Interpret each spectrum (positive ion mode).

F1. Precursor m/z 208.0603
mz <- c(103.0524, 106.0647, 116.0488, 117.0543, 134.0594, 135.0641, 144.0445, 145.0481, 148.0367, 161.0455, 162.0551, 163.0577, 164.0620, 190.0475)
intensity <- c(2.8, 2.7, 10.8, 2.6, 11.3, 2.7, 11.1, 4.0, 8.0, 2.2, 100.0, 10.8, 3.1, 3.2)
Likely formula C10H9NO4 ([M+H]+, ion C10H10NO4+). Elutes at 165 s.
Chance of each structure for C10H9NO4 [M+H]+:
14% 2-(7-hydroxy-2-oxo-1,3-dihydroindol-3-yl)acetic acid, O=C(O)CC1C(=O)Nc2c(O)cccc21
5% 2-(6-hydroxy-2-oxo-1,3-dihydroindol-3-yl)acetic acid, O=C(O)CC1C(=O)Nc2cc(O)ccc21
3% 2-(5-hydroxy-2-oxo-1,3-dihydroindol-3-yl)acetic acid, O=C(O)CC1C(=O)Nc2ccc(O)cc21 (in silico)
78% none of these
Assigned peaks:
116.0488 C8H6N+ (loss of C2H4O4)
134.0594 C8H8NO+ (loss of C2H2O3)
144.0445 C9H6NO+ (loss of CH2O2 + H2O)
162.0551 C9H8NO2+ (loss of CH2O2)

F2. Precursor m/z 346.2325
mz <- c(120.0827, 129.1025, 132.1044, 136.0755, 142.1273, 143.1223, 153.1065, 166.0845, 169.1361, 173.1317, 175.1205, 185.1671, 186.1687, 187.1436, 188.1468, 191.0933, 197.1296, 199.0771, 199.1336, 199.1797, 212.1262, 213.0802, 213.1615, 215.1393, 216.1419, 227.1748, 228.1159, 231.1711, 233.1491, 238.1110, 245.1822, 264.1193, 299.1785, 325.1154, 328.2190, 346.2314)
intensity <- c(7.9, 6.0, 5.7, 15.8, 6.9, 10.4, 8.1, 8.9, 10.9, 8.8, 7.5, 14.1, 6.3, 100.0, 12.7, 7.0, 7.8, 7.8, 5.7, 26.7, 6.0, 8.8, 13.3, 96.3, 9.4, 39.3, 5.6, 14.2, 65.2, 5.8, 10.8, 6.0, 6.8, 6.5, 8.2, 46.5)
Likely formula C16H31N3O5 ([M+H]+, ion C16H32N3O5+). Elutes at 209 s.
Assigned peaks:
129.1025 C6H13N2O+
136.0755 C8H10NO+
173.1317 C13H17+ (loss of C3H15N3O5)
187.1436 C9H19N2O2+ (loss of C7H13NO3)
197.1296 C10H17N2O2+ (loss of C6H15NO3)
199.1336 C11H19O3+ (loss of C5H13N3O2)
199.1797 C11H23N2O+ (loss of C5H9NO4)
215.1393 C10H19N2O3+ (loss of C6H13NO2)
227.1748 C12H23N2O2+ (loss of C4H9NO3)
231.1711 C11H23N2O3+ (loss of C5H9NO2)
233.1491 C10H21N2O4+ (loss of C6H11NO)
346.2314 C16H32N3O5+ (precursor)

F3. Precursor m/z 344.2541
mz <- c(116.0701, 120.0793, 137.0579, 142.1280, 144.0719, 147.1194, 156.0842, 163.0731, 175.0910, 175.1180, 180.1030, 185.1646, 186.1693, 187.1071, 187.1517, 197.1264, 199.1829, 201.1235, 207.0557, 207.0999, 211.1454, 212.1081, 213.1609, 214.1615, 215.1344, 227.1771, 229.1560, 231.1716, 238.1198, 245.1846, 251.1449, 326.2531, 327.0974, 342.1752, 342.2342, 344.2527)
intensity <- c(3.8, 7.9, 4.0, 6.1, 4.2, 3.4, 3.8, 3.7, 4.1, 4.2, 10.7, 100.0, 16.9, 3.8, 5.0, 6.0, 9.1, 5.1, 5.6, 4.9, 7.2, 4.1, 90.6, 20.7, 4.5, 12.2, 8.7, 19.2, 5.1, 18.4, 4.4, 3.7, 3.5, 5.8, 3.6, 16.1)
Likely formula C17H33N3O4 ([M+H]+, ion C17H34N3O4+). Elutes at 215 s.
Assigned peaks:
180.1030 C10H14NO2+ (loss of C7H20N2O2)
185.1646 C10H21N2O+ (loss of C7H13NO3)
201.1235 C9H17N2O3+ (loss of C8H17NO)
211.1454 C11H19N2O2+ (loss of C6H15NO2)
213.1609 C11H21N2O2+ (loss of C6H13NO2)
229.1560 C11H21N2O3+ (loss of C6H13NO)
231.1716 C11H23N2O3+ (loss of C6H11NO)
245.1846 C12H25N2O3+ (loss of C5H9NO)
344.2527 C17H34N3O4+ (precursor)

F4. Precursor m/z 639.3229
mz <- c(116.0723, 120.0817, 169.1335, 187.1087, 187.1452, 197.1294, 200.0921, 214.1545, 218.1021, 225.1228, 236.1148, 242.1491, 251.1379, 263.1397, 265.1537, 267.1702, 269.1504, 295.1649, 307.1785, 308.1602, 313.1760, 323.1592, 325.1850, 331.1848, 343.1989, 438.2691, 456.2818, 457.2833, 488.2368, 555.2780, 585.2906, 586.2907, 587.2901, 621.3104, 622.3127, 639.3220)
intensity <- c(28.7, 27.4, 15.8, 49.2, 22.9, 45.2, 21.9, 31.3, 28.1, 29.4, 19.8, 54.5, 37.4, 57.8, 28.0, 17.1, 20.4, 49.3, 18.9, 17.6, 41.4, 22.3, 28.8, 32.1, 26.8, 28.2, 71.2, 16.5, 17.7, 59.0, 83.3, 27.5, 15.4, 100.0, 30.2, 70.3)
Best formula C35H39FN8O3 as [M+H]+; not identified further. Elutes at 219 s.
Assigned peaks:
169.1335 C9H17N2O+
187.1452 C9H19N2O2+
200.0921 C10H10N5+
214.1545 C10H20N3O2+
242.1491 C11H20N3O3+
308.1602 C16H18N7+
331.1848 C24H24F+
438.2691 C25H33FN5O+
456.2818 C30H35FN3+ (loss of C5H5N5O3)
555.2780 C33H36FN4O3+ (loss of C2H4N4)
585.2906 C35H34FN8+ (loss of 3 H2O)
621.3104 C35H38FN8O2+ (loss of H2O)
639.3220 C35H40FN8O3+ (precursor)

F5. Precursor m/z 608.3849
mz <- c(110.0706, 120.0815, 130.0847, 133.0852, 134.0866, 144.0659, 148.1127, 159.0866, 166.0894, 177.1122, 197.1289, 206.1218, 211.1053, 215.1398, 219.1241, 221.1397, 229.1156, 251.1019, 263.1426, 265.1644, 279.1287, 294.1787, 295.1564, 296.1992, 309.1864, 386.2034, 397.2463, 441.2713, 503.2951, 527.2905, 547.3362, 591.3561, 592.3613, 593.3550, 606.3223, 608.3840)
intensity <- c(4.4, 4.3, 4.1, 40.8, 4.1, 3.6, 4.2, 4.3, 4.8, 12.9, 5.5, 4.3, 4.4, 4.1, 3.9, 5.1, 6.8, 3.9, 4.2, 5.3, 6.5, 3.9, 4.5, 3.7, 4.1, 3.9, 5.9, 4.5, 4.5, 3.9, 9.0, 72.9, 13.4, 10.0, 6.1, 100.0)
C26H54O14, seen as [M+NH4]+; assigned to HO-PEG13-OH, OCCOCCOCCOCCOCCOCCOCCOCCOCCOCCOCCOCCOCCO. Elutes at 221 s.
Chance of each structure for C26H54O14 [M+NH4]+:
100% HO-PEG13-OH, OCCOCCOCCOCCOCCOCCOCCOCCOCCOCCOCCOCCOCCO
0% none of these
Assigned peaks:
133.0852 C6H13O3+ (piece *CCOCCOCCO)
177.1122 C8H17O4+ (piece *CCOCCOCCOCCO)
219.1241 C10H19O5+
221.1397 C10H21O5+ (piece *CCOCCOCCOCCOCCO)
263.1426 C19H19O+
265.1644 C12H25O6+ (piece *CCOCCOCCOCCOCCOCCO)
296.1992 C20H26NO+
309.1864 C21H25O2+
591.3561 C26H55O14+ (loss of NH3)
608.3840 C26H58NO14+ (precursor)

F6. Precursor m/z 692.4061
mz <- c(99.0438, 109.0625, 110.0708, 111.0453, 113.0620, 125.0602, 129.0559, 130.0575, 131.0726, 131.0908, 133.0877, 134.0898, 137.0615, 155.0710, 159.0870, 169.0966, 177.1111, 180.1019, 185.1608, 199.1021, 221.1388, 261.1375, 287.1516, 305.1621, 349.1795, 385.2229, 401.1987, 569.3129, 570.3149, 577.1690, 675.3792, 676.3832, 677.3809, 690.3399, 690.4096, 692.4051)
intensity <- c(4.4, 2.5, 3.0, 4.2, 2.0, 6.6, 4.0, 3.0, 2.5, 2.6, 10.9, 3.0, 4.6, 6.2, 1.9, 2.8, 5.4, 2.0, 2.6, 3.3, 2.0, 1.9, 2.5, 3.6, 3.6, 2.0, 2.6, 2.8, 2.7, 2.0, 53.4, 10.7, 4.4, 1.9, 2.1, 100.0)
Composition C30H62NO16+; not identified further. Elutes at 222 s.
Assigned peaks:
99.0438 C5H7O2+
125.0602 C7H9O2+
155.0710 C8H11O3+
177.1111 C8H17O4+
349.1795 C23H25O3+
401.1987 C16H33O11+
675.3792 C30H59O16+ (loss of NH3)
692.4051 C30H62NO16+ (precursor)

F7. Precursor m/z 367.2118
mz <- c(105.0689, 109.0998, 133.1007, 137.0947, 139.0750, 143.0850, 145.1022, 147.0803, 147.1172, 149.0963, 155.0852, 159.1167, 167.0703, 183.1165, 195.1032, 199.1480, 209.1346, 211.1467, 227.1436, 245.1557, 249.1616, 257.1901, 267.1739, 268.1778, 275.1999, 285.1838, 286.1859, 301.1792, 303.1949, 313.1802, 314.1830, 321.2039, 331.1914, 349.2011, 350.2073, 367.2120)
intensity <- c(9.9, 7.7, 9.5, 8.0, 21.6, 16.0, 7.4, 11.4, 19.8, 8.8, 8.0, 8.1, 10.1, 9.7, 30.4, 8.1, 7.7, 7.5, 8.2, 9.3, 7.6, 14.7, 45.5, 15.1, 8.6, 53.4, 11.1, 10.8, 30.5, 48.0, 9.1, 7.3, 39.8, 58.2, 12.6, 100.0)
Composition C20H31O6+; not identified further. Elutes at 245 s.
Assigned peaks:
105.0689 C8H9+
133.1007 C10H13+
139.0750 C8H11O2+
143.0850 C11H11+
145.1022 C11H13+
147.0803 C10H11O+
147.1172 C11H15+
149.0963 C10H13O+
155.0852 C12H11+
159.1167 C12H15+
167.0703 C9H11O3+
183.1165 C14H15+ (loss of C6H16O6)
199.1480 C15H19+ (loss of C5H12O6)
257.1901 C18H25O+ (loss of C2H6O5)
267.1739 C19H23O+ (loss of CH8O5)
275.1999 C18H27O2+ (loss of C2H4O4)
285.1838 C19H25O2+ (loss of CH6O4)
301.1792 C19H25O3+ (loss of CH6O3)
303.1949 C19H27O3+ (loss of CH2O2 + H2O)
313.1802 C20H25O3+ (loss of 3 H2O)
321.2039 C19H29O4+ (loss of CH2O2)
331.1914 C20H27O4+ (loss of 2 H2O)
349.2011 C20H29O5+ (loss of H2O)
367.2120 C20H31O6+ (precursor)

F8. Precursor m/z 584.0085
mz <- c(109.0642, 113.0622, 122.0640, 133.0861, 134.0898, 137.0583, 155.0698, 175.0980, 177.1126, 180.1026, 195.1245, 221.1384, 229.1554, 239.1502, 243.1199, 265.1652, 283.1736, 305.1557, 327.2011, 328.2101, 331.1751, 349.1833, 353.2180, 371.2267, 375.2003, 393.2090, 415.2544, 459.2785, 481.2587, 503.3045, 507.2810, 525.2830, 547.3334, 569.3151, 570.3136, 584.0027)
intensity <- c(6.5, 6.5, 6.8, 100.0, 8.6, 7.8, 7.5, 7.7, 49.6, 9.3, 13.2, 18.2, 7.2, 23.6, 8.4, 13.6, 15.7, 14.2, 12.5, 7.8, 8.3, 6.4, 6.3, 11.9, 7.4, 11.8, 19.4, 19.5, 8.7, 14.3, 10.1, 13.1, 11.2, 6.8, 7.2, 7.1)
No confident match or formula. Elutes at 254 s.

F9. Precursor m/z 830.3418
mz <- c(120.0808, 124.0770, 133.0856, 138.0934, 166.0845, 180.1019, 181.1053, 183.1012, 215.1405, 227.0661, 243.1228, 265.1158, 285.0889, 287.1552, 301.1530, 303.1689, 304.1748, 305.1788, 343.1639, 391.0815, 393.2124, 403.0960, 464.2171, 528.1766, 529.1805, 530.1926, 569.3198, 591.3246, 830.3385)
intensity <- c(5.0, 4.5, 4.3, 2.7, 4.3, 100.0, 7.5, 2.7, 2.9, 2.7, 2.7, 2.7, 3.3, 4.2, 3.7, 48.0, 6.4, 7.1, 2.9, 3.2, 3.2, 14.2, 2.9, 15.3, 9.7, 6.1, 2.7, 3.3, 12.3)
Not annotated. Elutes at 261 s.

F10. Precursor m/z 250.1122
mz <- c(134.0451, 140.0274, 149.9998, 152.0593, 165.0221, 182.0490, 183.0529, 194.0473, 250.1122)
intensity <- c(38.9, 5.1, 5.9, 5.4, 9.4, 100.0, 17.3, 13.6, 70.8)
Likely formula C11H15N5S ([M+H]+, ion C11H16N5S+). Elutes at 279 s.
Chance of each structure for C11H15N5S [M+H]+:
34% N-(3-methylbut-2-enyl)-2-methylsulfanyl-7H-purin-6-amine, CSc1nc(NCC=C(C)C)c2[nH]cnc2n1
66% none of these
Assigned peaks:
134.0451 C5H4N5+ (loss of C6H12S)
140.0274 C5H6N3S+ (loss of C6H10N2)
165.0221 C6H5N4S+ (loss of C5H11N)
182.0490 C6H8N5S+ (loss of C5H8)
250.1122 C11H16N5S+ (precursor)

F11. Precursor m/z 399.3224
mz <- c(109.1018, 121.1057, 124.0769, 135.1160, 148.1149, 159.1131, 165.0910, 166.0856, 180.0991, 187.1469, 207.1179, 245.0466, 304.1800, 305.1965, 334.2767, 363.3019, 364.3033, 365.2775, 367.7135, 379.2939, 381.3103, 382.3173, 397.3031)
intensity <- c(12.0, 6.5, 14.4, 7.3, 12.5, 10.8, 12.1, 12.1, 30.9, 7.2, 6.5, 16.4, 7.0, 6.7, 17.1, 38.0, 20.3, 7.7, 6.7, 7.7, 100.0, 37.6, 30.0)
Likely formula C22H42N2O4 ([M+H]+, ion C22H43N2O4+). Elutes at 290 s.
Assigned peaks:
109.1018 C8H13+
135.1160 C10H15+
159.1131 C7H15N2O2+
165.0910 C10H13O2+
166.0856 C9H12NO2+
187.1469 C14H19+
207.1179 C16H15+ (loss of C6H28N2O4)
363.3019 C22H39N2O2+ (loss of 2 H2O)
365.2775 C21H37N2O3+ (loss of CH6O)
381.3103 C22H41N2O3+ (loss of H2O)

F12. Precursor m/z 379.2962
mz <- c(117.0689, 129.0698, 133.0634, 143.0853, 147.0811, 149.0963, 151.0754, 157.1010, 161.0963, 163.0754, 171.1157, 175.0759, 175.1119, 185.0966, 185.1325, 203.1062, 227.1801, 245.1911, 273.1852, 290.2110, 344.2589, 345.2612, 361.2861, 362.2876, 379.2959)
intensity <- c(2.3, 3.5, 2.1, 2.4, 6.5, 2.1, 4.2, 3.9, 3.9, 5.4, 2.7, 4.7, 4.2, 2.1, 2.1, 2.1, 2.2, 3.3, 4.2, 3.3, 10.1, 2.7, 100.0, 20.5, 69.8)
Best ion formula, uncertain: C22H39N2O3+. Elutes at 292 s.
Assigned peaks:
147.0811 C10H11O+
151.0754 C9H11O2+
163.0754 C10H11O2+
175.0759 C11H11O2+
175.1119 C12H15O+
344.2589 C22H34NO2+ (loss of H2O + NH3)
361.2861 C22H37N2O2+ (loss of H2O)
379.2959 C22H39N2O3+ (precursor)

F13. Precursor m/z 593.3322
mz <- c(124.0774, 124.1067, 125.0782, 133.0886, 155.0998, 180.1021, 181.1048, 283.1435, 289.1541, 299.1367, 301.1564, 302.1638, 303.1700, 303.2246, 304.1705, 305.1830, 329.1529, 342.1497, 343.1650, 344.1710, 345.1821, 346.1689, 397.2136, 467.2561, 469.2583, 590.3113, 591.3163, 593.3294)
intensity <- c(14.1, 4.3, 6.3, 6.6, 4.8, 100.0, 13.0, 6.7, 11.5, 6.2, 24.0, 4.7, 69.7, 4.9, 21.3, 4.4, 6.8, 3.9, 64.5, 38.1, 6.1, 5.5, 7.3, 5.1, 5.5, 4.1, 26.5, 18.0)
Likely formula C33H44N4O6 ([M+H]+, ion C33H45N4O6+). Elutes at 299 s.
Chance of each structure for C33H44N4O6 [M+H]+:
47% Urobilinogen, CCC1=C(C)C(Cc2[nH]c(Cc3[nH]c(CC4NC(=O)C(C)=C4CC)c(C)c3CCC(=O)O)c(CCC(=O)O)c2C)NC1=O
14% CCC1=C(C)C(Cc2[nH]c(Cc3[nH]c(CC4NC(=O)C(CC)=C4C)c(C)c3CCC(=O)O)c(CCC(=O)O)c2C)NC1=O
39% none of these
Assigned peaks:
180.1021 C10H14NO2+
283.1435 C17H19N2O2+
289.1541 C16H21N2O3+
302.1638 C20H20N3+
303.1700 C17H23N2O3+
329.1529 C23H21O2+
343.1650 C19H23N2O4+
345.1821 C19H25N2O4+
469.2583 C28H37O6+ (loss of C5H8N4)
593.3294 C33H45N4O6+ (precursor)

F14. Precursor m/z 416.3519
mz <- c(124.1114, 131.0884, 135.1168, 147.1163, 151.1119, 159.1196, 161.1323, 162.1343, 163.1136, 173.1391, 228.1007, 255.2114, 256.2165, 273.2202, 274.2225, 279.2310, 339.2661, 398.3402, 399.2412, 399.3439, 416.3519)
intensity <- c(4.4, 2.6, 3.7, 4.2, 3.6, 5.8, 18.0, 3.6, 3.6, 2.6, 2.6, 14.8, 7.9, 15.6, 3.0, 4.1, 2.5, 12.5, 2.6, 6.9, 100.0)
Tentative: Tomatidine (C27H45NO2, [M+H]+), CC1CCC2(NC1)OC1CC3C4CCC5CC(O)CCC5(C)C4CCC3(C)C1C2C, or a close isomer. Elutes at 303 s.
Assigned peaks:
161.1323 C12H17+
255.2114 C19H27+ (loss of C8H19NO2)
256.2165 C19H28+•
273.2202 C19H29O+ (loss of C8H17NO)
398.3402 C27H44NO+ (loss of H2O)
416.3519 C27H46NO2+ (precursor)

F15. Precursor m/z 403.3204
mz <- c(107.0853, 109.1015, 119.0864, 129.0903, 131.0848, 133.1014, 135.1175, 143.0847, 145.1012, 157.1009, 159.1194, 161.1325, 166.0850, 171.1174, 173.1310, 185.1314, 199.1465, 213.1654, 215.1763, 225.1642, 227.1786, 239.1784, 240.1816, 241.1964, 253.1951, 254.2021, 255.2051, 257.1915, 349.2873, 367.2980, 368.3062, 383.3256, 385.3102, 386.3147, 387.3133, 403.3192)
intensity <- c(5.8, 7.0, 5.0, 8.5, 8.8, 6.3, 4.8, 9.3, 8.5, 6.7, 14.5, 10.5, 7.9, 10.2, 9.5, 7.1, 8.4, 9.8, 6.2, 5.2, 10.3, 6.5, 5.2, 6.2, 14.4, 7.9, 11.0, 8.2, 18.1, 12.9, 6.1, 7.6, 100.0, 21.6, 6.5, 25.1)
Composition C26H43O3+; not identified further. Likely class: Steroids and steroid derivatives. Elutes at 303 s.
Assigned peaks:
107.0853 C8H11+
109.1015 C8H13+
119.0864 C9H11+
129.0903 C7H13O2+
131.0848 C10H11+
133.1014 C10H13+
135.1175 C10H15+
143.0847 C11H11+
145.1012 C11H13+
157.1009 C12H13+
161.1325 C12H17+
171.1174 C13H15+
185.1314 C14H17+
227.1786 C17H23+ (loss of C9H20O3)
241.1964 C18H25+ (loss of C8H18O3)
257.1915 C18H25O+ (loss of C8H18O2)
349.2873 C26H37+ (loss of 3 H2O)
367.2980 C26H39O+ (loss of 2 H2O)
385.3102 C26H41O2+ (loss of H2O)
403.3192 C26H43O3+ (precursor)

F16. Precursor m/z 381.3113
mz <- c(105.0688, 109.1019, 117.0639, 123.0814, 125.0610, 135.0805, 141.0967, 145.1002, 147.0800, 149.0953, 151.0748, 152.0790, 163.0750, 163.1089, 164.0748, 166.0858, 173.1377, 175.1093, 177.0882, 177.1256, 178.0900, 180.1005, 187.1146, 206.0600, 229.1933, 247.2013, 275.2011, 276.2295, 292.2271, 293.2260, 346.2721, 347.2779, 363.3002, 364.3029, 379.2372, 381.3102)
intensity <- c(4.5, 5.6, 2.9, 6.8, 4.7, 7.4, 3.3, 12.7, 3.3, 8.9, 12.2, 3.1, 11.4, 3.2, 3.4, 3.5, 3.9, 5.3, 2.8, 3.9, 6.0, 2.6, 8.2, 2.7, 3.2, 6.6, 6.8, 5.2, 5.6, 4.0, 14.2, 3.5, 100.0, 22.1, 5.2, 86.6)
Best ion formula, uncertain: C22H41N2O3+. Elutes at 306 s.
Assigned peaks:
105.0688 C8H9+
109.1019 C8H13+
123.0814 C8H11O+
135.0805 C9H11O+
145.1002 C11H13+
149.0953 C10H13O+
151.0748 C9H11O2+
163.0750 C10H11O2+
247.2013 C12H27N2O3+ (loss of C10H14)
292.2271 C18H30NO2+ (loss of C4H11NO)
346.2721 C22H36NO2+ (loss of H2O + NH3)
363.3002 C22H39N2O2+ (loss of H2O)
381.3102 C22H41N2O3+ (precursor)

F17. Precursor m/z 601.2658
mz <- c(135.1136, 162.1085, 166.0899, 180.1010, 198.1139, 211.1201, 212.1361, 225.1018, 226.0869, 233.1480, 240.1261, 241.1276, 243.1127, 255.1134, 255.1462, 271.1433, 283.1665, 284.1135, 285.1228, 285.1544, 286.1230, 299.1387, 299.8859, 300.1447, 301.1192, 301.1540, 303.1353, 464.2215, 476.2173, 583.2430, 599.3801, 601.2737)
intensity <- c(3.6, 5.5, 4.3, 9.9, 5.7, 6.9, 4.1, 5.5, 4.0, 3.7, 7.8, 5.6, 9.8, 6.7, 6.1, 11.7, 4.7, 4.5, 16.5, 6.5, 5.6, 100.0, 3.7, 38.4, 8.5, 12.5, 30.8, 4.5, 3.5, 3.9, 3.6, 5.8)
Likely formula C33H36N4O7 ([M+H]+, ion C33H37N4O7+). Elutes at 307 s.
Assigned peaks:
180.1010 C10H14NO2+
225.1018 C14H13N2O+
226.0869 C14H12NO2+
243.1127 C14H15N2O2+
255.1134 C15H15N2O2+
271.1433 C16H19N2O2+
283.1665 C14H23N2O4+
284.1135 C13H18NO6+
285.1228 C16H17N2O3+
285.1544 C12H21N4O4+
286.1230 C20H16NO+
299.1387 C17H19N2O3+
301.1192 C16H17N2O4+
301.1540 C17H21N2O3+
303.1353 C16H19N2O4+
464.2215 C31H30NO3+ (loss of C2H7N3O4)

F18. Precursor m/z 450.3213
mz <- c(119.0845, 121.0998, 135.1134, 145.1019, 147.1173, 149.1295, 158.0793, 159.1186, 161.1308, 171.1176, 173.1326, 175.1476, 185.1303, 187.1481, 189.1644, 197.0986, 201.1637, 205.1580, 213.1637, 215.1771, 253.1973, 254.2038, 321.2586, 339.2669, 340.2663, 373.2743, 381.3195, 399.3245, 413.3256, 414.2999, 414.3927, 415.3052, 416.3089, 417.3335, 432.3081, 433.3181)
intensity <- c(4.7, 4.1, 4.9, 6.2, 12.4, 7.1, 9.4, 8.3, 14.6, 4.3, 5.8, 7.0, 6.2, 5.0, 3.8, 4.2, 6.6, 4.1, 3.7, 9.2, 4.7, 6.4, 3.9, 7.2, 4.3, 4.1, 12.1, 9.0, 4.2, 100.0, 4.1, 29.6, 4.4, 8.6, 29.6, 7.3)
[M+H]+ of C26H43NO5. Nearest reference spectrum Glycoursodeoxycholic acid, CC(CCC(=O)NCC(=O)O)C1CCC2C3C(O)CC4CC(O)CCC4(C)C3CCC12C; the fit is partial, so an isomer is as likely. Elutes at 315 s.
Assigned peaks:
147.1173 C11H15+
173.1326 C13H17+
175.1476 C13H19+
187.1481 C14H19+
189.1644 C14H21+
201.1637 C15H21+
213.1637 C16H21+
321.2586 C24H33+ (loss of C2H11NO5)
339.2669 C24H35O+ (loss of C2H9NO4)
414.2999 C26H40NO3+ (loss of 2 H2O)
432.3081 C26H42NO4+ (loss of H2O)

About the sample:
Sample origin: Homo sapiens
Instrument: maXis
Study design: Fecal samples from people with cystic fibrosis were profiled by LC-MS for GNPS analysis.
Material: feces
Clinical group: cystic fibrosis
Data set: CF Fecal study
